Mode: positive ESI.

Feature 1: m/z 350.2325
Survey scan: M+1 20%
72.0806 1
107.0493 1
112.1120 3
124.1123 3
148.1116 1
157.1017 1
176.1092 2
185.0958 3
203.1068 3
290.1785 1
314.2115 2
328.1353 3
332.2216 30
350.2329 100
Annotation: Composition C20H32NO4+; not identified further. (p = 0.99). RT 403 s. CE 32.
Assigned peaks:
112.1120 C7H14N+
124.1123 C8H14N+
148.1116 C10H14N+
185.0958 C13H13O+
203.1068 C13H15O2+
314.2115 C20H28NO2+
332.2216 C20H30NO3+
350.2329 precursor

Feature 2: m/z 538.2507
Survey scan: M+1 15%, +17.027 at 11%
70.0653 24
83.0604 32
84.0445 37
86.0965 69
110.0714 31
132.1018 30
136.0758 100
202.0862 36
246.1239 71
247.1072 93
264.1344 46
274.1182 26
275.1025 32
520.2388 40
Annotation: Likely formula C24H35N5O9 ([M+H]+, ion C24H36N5O9+). Class: Polypeptides. (p = 0.93). RT 404 s. CE 32.
Possible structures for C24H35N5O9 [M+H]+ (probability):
0.21 CC(C)C(NC(=O)C(CCC(=O)O)NC(=O)C(Cc1ccc(O)cc1)NC(=O)C(N)CCC(N)=O)C(=O)O (in silico)
0.79 not listed
Assigned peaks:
70.0653 C4H8N+
83.0604 C4H7N2+
84.0445 C4H6NO+
86.0965 C5H12N+
110.0714 C5H8N3+
132.1018 C6H14NO2+
136.0758 C8H10NO+
202.0862 C12H12NO2+
246.1239 C13H16N3O2+
247.1072 C13H15N2O3+
264.1344 C13H18N3O3+
274.1182 C14H16N3O3+
275.1025 C14H15N2O4+
520.2388 C24H34N5O8+

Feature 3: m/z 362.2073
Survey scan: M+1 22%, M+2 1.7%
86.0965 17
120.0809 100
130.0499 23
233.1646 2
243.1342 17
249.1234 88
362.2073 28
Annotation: Tentative composition C19H28N3O4+. (p = 0.66). RT 407 s. CE 32.
Assigned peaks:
86.0965 C5H12N+
120.0809 C8H10N+
130.0499 C5H8NO3+
243.1342 C11H19N2O4+
249.1234 C13H17N2O3+
362.2073 precursor

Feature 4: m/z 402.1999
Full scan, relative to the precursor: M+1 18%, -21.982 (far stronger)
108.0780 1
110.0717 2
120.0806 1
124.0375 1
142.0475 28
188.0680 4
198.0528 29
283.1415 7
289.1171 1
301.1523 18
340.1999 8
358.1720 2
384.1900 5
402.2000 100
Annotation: Likely formula C19H29N3O5 ([M+Na]+, ion C19H29N3NaO5+). Class: Polypeptides. (p = 0.99). RT 407 s. CE 32.
Possible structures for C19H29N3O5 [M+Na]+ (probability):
0.07 Leu-Phe-Thr, CC(C)CC(N)C(=O)NC(Cc1ccccc1)C(=O)NC(C(=O)O)C(C)O
0.04 Ile-Phe-Thr, CCC(C)C(N)C(=O)NC(Cc1ccccc1)C(=O)NC(C(=O)O)C(C)O
0.89 not listed
Assigned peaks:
108.0780 C5H11NNa+
110.0717 C5H8N3+
142.0475 C4H9NNaO3+
188.0680 C9H11NNaO2+
198.0528 C10H9NNaO2+
283.1415 C15H20N2NaO2+
301.1523 C15H22N2NaO3+
340.1999 C18H27N3NaO2+
384.1900 C19H27N3NaO4+
402.2000 precursor

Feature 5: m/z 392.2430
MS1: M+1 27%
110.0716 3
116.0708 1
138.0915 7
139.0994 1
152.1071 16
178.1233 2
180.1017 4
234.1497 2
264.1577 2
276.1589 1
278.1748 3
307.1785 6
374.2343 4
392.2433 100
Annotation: Tentative composition C22H34NO5+. (p = 0.58). RT 407 s. CE 32.
Assigned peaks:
116.0708 C5H10NO2+
138.0915 C8H12NO+
152.1071 C9H14NO+
178.1233 C11H16NO+
180.1017 C10H14NO2+
234.1497 C14H20NO2+
276.1589 C16H22NO3+
278.1748 C16H24NO3+
307.1785 C17H25NO4+•
374.2343 C22H32NO4+
392.2433 precursor

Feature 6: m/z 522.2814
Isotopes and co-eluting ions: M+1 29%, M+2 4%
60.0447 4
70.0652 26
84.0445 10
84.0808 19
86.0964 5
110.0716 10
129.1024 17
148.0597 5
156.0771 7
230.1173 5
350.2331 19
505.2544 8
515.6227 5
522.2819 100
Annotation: Level 4: C26H39N3O8 | [M+H]+. RT 408 s. CE 32.
Assigned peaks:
60.0447 C2H6NO+
70.0652 C4H8N+
84.0445 C4H6NO+
84.0808 C5H10N+
86.0964 C5H12N+
110.0716 C5H8N3+
129.1024 C6H13N2O+
148.0597 C5H10NO4+
156.0771 C6H10N3O2+
230.1173 C14H16NO2+
350.2331 C20H32NO4+
505.2544 C26H37N2O8+
522.2819 precursor

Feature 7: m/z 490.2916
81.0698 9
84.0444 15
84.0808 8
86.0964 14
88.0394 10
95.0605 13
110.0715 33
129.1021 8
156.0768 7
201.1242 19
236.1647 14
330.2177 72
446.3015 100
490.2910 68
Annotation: Composition C26H40N3O6+; not identified further. May be an in-source fragment. (p = 0.93). RT 409 s. CE 32.
Assigned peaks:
81.0698 C6H9+
84.0444 C4H6NO+
84.0808 C5H10N+
86.0964 C5H12N+
88.0394 C3H6NO2+
95.0605 C5H7N2+
110.0715 C5H8N3+
129.1021 C6H13N2O+
156.0768 C6H10N3O2+
201.1242 C9H17N2O3+
236.1647 C14H22NO2+
330.2177 C19H28N3O2+
446.3015 C25H40N3O4+
490.2910 precursor

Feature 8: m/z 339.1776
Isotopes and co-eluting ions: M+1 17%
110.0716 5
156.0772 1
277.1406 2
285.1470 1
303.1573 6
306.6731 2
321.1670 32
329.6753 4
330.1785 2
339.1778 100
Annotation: Composition C16H28NaO6+; not identified further. (p = 0.95). RT 410 s. CE 32.
Possible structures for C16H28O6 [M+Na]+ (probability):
0.20 CC(O)CCCC(O)C=CC1C(O)CC(O)C1CCC(=O)O
0.09 2,3,4,5-tetranor-thromboxane B1, CCCCCC(O)C=CC1OC(O)CC(O)C1CCC(=O)O
0.71 not listed
Assigned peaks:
277.1406 C14H22NaO4+
321.1670 C16H26NaO5+
339.1778 precursor

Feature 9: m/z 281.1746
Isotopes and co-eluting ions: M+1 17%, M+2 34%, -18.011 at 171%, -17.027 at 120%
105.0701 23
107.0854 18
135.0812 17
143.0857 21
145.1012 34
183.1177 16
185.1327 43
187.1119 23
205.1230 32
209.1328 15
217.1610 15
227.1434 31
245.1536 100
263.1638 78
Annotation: Composition C16H25O4+; not identified further. (p = 1.00). RT 411 s. CE 32.
Assigned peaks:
105.0701 C8H9+
107.0854 C8H11+
135.0812 C9H11O+
143.0857 C11H11+
145.1012 C11H13+
183.1177 C14H15+
185.1327 C14H17+
187.1119 C13H15O+
205.1230 C13H17O2+
209.1328 C16H17+
227.1434 C16H19O+
245.1536 C16H21O2+
263.1638 C16H23O3+

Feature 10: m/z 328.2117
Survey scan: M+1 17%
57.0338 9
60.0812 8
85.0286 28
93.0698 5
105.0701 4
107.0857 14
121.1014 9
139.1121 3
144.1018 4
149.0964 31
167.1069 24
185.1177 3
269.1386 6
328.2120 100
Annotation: Lipid: CAR 10:2;O (C17H29NO5, [M+H]+). RT 414 s. CE 32.
Assigned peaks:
57.0338 C3H5O+
60.0812 C3H10N+
85.0286 C4H5O2+
93.0698 C7H9+
105.0701 C8H9+
107.0857 C8H11+
121.1014 C9H13+
139.1121 C9H15O+
144.1018 C7H14NO2+
149.0964 C10H13O+
167.1069 C10H15O2+
185.1177 C10H17O3+
269.1386 C14H21O5+
328.2120 precursor

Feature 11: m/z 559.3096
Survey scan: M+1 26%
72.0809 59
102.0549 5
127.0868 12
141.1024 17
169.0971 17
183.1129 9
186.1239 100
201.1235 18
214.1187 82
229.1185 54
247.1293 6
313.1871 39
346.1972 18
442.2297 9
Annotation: Likely formula C24H42N6O9 ([M+H]+, ion C24H43N6O9+). (p = 1.00). RT 416 s. CE 32.
Possible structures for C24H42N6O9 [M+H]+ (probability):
0.15 CC(C)C(NC(=O)C(CCC(=O)O)NC(=O)C(NC(=O)C(NC(=O)C(N)CC(N)=O)C(C)C)C(C)C)C(=O)O (in silico)
0.85 not listed
Assigned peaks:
72.0809 C4H10N+
102.0549 C4H8NO2+
127.0868 C6H11N2O+
141.1024 C7H13N2O+
169.0971 C8H13N2O2+
183.1129 C9H15N2O2+
186.1239 C8H16N3O2+
201.1235 C9H17N2O3+
214.1187 C9H16N3O3+
229.1185 C10H17N2O4+
247.1293 C10H19N2O5+
346.1972 C15H28N3O6+
442.2297 C19H32N5O7+

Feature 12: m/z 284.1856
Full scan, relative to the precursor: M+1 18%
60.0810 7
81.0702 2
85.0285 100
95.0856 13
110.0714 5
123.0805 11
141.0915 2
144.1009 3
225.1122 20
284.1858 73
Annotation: Fragments are those of a acylcarnitine. Mass fits CAR 8:2, C15H25NO4, as [M+H]+. RT 416 s. CE 32.
Assigned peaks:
60.0810 C3H10N+
85.0285 C4H5O2+
95.0856 C7H11+
123.0805 C8H11O+
225.1122 C12H17O4+
284.1858 precursor

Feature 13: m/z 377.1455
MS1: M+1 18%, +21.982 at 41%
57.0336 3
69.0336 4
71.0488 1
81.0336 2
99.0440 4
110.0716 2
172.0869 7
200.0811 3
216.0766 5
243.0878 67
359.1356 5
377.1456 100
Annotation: [M+H]+ of Riboflavin (C17H20N4O6); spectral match. Cc1cc2nc3c(=O)[nH]c(=O)nc-3n(CC(O)C(O)C(O)CO)c2cc1C No standard was run, so an isomer is possible. RT 416 s. CE 32.
Assigned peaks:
57.0336 C3H5O+
69.0336 C4H5O+
71.0488 C4H7O+
81.0336 C5H5O+
99.0440 C5H7O2+
172.0869 C10H10N3+
200.0811 C11H10N3O+
216.0766 C11H10N3O2+
243.0878 C12H11N4O2+ (*n1c2nc(=O)[nH]c(=O)c-2nc2cc(C)c(C)cc21)
359.1356 C17H19N4O5+
377.1456 precursor

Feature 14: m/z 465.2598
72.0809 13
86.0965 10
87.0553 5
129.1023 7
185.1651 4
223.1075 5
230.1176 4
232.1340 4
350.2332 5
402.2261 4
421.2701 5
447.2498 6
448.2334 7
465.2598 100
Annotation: Composition C24H37N2O7+; not identified further. (p = 0.99). RT 417 s. CE 32.
Assigned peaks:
72.0809 C4H10N+
86.0965 C5H12N+
87.0553 C3H7N2O+
129.1023 C6H13N2O+
185.1651 C10H21N2O+
223.1075 C11H15N2O3+
230.1176 C14H16NO2+
232.1340 C14H18NO2+
350.2332 C20H32NO4+
421.2701 C23H37N2O5+
447.2498 C24H35N2O6+
448.2334 C24H34NO7+
465.2598 precursor

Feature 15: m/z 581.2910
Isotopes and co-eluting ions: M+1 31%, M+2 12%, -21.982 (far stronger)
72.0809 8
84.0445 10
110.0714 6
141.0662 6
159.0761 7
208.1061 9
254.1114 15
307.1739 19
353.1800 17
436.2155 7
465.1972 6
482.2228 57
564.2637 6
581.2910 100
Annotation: Likely formula C24H42N6O9 ([M+Na]+, ion C24H42N6NaO9+). Class: Carboxylic acids and derivatives. (p = 1.00). RT 417 s. CE 32.
Possible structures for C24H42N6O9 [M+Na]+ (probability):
0.18 CC(C)C(NC(=O)C(CCC(=O)O)NC(=O)C(NC(=O)C(NC(=O)C(N)CC(N)=O)C(C)C)C(C)C)C(=O)O (in silico)
0.82 not listed
Assigned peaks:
72.0809 C4H10N+
84.0445 C4H6NO+
110.0714 C5H8N3+
141.0662 C6H9N2O2+
159.0761 C6H11N2O3+
208.1061 C8H15N3NaO2+
254.1114 C9H17N3NaO4+
436.2155 C18H31N5NaO6+
482.2228 C19H33N5NaO8+
564.2637 C24H39N5NaO9+
581.2910 precursor

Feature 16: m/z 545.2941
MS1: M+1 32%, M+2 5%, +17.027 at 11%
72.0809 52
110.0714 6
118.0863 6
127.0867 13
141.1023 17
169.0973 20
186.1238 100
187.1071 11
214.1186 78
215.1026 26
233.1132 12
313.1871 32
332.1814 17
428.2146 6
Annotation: Likely formula C23H40N6O9 ([M+H]+, ion C23H41N6O9+). Class: Carboxylic acids and derivatives. (p = 0.98). RT 418 s. CE 32.
Possible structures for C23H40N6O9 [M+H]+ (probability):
0.21 CC(C)C(NC(=O)C(CC(=O)O)NC(=O)C(NC(=O)C(NC(=O)C(N)CC(N)=O)C(C)C)C(C)C)C(=O)O (in silico)
0.79 not listed
Assigned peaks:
72.0809 C4H10N+
110.0714 C5H8N3+
118.0863 C5H12NO2+
127.0867 C6H11N2O+
141.1023 C7H13N2O+
169.0973 C8H13N2O2+
186.1238 C8H16N3O2+
187.1071 C8H15N2O3+
214.1186 C9H16N3O3+
215.1026 C9H15N2O4+
233.1132 C9H17N2O5+
332.1814 C14H26N3O6+
428.2146 C18H30N5O7+

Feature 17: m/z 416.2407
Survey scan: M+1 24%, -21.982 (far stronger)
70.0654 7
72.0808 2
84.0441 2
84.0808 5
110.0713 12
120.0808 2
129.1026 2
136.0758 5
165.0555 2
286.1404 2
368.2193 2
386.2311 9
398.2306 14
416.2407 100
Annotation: Composition C22H35NNaO5+; not identified further. This ion alone may not settle the call. (p = 0.96). RT 418 s. CE 32.
Assigned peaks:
70.0654 C4H8N+
72.0808 C4H10N+
84.0441 C4H6NO+
84.0808 C5H10N+
120.0808 C8H10N+
136.0758 C8H10NO+
165.0555 C9H9O3+
368.2193 C21H31NNaO3+
386.2311 C21H33NNaO4+
398.2306 C22H33NNaO4+
416.2407 precursor

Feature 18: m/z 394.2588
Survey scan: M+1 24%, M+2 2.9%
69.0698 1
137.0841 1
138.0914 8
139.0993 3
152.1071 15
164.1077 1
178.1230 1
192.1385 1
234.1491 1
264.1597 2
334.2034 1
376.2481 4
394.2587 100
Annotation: Composition C22H36NO5+; not identified further. (p = 0.99). RT 419 s. CE 32.
Assigned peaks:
138.0914 C8H12NO+
152.1071 C9H14NO+
164.1077 C10H14NO+
178.1230 C11H16NO+
234.1491 C14H20NO2+
264.1597 C15H22NO3+
376.2481 C22H34NO4+
394.2587 precursor

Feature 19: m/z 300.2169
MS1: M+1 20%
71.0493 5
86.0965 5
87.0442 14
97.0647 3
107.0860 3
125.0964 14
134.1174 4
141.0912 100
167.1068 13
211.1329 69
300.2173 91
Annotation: Composition C16H30NO4+; not identified further. (p = 0.94). RT 421 s. CE 32.
Assigned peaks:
71.0493 C4H7O+
86.0965 C5H12N+
87.0442 C4H7O2+
125.0964 C8H13O+
141.0912 C8H13O2+
167.1068 C10H15O2+
211.1329 C12H19O3+
300.2173 precursor

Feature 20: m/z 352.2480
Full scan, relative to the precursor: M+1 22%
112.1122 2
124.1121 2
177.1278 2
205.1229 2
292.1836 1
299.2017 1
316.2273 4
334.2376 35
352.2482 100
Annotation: Composition C20H34NO4+; not identified further. (p = 1.00). RT 424 s. CE 32.
Assigned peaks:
112.1122 C7H14N+
124.1121 C8H14N+
177.1278 C12H17O+
205.1229 C13H17O2+
316.2273 C20H30NO2+
334.2376 C20H32NO3+
352.2482 precursor

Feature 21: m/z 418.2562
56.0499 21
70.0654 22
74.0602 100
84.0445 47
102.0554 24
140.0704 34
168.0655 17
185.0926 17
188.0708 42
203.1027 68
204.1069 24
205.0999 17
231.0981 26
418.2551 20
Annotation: Composition C22H37NNaO5+; not identified further. This ion alone may not settle the call. (p = 0.97). RT 428 s. CE 32.
Assigned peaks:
56.0499 C3H6N+
70.0654 C4H8N+
74.0602 C3H8NO+
84.0445 C4H6NO+
102.0554 C4H8NO2+
140.0704 C7H10NO2+
168.0655 C8H10NO3+
188.0708 C11H10NO2+
418.2551 precursor

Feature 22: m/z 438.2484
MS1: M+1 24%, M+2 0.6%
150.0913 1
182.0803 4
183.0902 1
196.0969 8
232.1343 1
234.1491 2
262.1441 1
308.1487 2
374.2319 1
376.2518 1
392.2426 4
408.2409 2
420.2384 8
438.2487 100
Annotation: Composition C23H36NO7+; not identified further. (p = 0.98). RT 429 s. CE 32.
Assigned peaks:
150.0913 C9H12NO+
182.0803 C9H12NO3+
196.0969 C10H14NO3+
232.1343 C14H18NO2+
234.1491 C14H20NO2+
262.1441 C15H20NO3+
308.1487 C16H22NO5+
374.2319 C22H32NO4+
392.2426 C22H34NO5+
420.2384 C23H34NO6+
438.2487 precursor

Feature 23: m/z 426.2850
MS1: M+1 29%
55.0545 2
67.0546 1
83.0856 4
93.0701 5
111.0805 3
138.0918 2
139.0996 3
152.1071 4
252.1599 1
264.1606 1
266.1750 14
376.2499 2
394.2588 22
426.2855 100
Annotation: Tentative composition C23H40NO6+. (p = 0.65). RT 430 s. CE 32.
Assigned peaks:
55.0545 C4H7+
83.0856 C6H11+
93.0701 C7H9+
111.0805 C7H11O+
138.0918 C8H12NO+
152.1071 C9H14NO+
252.1599 C14H22NO3+
264.1606 C15H22NO3+
266.1750 C15H24NO3+
376.2499 C22H34NO4+
394.2588 C22H36NO5+
426.2855 precursor

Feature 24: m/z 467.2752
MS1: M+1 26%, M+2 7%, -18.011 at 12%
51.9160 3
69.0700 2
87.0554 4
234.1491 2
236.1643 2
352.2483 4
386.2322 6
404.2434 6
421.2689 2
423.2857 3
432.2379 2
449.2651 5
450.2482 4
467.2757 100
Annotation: Tentative composition C24H39N2O7+. (p = 0.81). RT 430 s. CE 32.
Assigned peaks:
69.0700 C5H9+
87.0554 C3H7N2O+
234.1491 C14H20NO2+
236.1643 C14H22NO2+
352.2483 C20H34NO4+
386.2322 C23H32NO4+
404.2434 C23H34NO5+
421.2689 C23H37N2O5+
423.2857 C23H39N2O5+
432.2379 C24H34NO6+
449.2651 C24H37N2O6+
450.2482 C24H36NO7+
467.2757 precursor

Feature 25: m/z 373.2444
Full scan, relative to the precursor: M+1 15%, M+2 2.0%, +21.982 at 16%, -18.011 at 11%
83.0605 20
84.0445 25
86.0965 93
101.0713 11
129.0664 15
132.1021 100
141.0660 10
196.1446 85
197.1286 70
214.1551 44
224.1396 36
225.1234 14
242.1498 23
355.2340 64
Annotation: Composition C17H33N4O5+; not identified further. Class: Carboxylic acids and derivatives. (p = 1.00). RT 431 s. CE 32.
Assigned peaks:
83.0605 C4H7N2+
84.0445 C4H6NO+
86.0965 C5H12N+
101.0713 C4H9N2O+
129.0664 C5H9N2O2+
132.1021 C6H14NO2+
141.0660 C6H9N2O2+
196.1446 C10H18N3O+
197.1286 C10H17N2O2+
214.1551 C10H20N3O2+
224.1396 C11H18N3O2+
225.1234 C11H17N2O3+
242.1498 C11H20N3O3+
355.2340 C17H31N4O4+

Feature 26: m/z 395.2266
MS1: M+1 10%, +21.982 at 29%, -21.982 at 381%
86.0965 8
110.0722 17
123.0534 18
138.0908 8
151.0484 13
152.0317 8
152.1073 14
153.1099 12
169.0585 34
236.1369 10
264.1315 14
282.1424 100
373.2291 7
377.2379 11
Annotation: Likely formula C17H32N4O5 ([M+Na]+, ion C17H32N4NaO5+). (p = 0.94). RT 432 s. CE 32.
Assigned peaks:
86.0965 C5H12N+
110.0722 C5H8N3+
123.0534 C4H8N2NaO+
138.0908 C8H12NO+
151.0484 C5H8N2NaO2+
152.0317 C5H7NNaO3+
152.1073 C9H14NO+
169.0585 C5H10N2NaO3+
236.1369 C10H19N3NaO2+
264.1315 C11H19N3NaO3+
282.1424 C11H21N3NaO4+

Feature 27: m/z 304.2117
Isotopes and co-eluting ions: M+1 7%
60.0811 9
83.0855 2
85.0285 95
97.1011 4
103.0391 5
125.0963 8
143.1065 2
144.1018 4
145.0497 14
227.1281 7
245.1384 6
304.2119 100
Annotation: CAR 8:0;O, C15H29NO5, [M+H]+; acylcarnitine by its class-specific fragments. Only the carbons, unsaturation and extra oxygens of the chain are known. RT 434 s. CE 32.
Assigned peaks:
60.0811 C3H10N+
85.0285 C4H5O2+
97.1011 C7H13+
103.0391 C4H7O3+
125.0963 C8H13O+
144.1018 C7H14NO2+
145.0497 C6H9O4+
227.1281 C12H19O4+
245.1384 C12H21O5+
304.2119 precursor

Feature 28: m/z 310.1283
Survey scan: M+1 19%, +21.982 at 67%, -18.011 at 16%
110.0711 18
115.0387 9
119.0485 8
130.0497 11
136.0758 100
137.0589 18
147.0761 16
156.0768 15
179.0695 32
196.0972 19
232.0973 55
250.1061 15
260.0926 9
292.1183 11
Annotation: Likely formula C15H19NO6 ([M+H]+, ion C15H20NO6+). Class: Carboxylic acids and derivatives. (p = 0.98). RT 434 s. CE 32.
Possible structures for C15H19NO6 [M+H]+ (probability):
0.12 COC(=O)C(Cc1ccc(O)cc1)NC(=O)CCCC(=O)O (in silico)
0.88 not listed
Assigned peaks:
115.0387 C5H7O3+
119.0485 C8H7O+
130.0497 C5H8NO3+
136.0758 C8H10NO+
137.0589 C8H9O2+
179.0695 C10H11O3+
196.0972 C10H14NO3+
232.0973 C13H14NO3+
260.0926 C14H14NO4+
292.1183 C15H18NO5+

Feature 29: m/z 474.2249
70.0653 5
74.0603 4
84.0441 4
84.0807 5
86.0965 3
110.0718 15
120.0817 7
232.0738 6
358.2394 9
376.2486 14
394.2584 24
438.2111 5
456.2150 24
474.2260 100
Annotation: Composition C24H37KNO6+; not identified further. This ion alone may not settle the call. (p = 0.95). RT 434 s. CE 32.
Assigned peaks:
70.0653 C4H8N+
74.0603 C3H8NO+
84.0441 C4H6NO+
84.0807 C5H10N+
86.0965 C5H12N+
120.0817 C8H10N+
232.0738 C11H15KNO2+
376.2486 C22H34NO4+
394.2584 C22H36NO5+
456.2150 C24H35KNO5+
474.2260 precursor

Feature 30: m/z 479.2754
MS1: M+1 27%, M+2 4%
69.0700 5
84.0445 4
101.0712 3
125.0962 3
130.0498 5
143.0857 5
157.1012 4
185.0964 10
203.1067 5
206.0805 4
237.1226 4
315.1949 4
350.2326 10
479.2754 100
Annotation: Tentative composition C25H39N2O7+. (p = 0.81). RT 435 s. CE 32.
Assigned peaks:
69.0700 C5H9+
84.0445 C4H6NO+
101.0712 C4H9N2O+
125.0962 C8H13O+
130.0498 C5H8NO3+
143.0857 C11H11+
157.1012 C12H13+
185.0964 C13H13O+
203.1067 C13H15O2+
206.0805 C11H12NO3+
315.1949 C20H27O3+
350.2326 C20H32NO4+
479.2754 precursor

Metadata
Organism or sample type: Homo sapiens
Acquired on: Thermo Q Exactive HF-X Orbitrap
Material: seminal plasma
Birth outcome: Not-live birth
Clinical group: low semen quality
This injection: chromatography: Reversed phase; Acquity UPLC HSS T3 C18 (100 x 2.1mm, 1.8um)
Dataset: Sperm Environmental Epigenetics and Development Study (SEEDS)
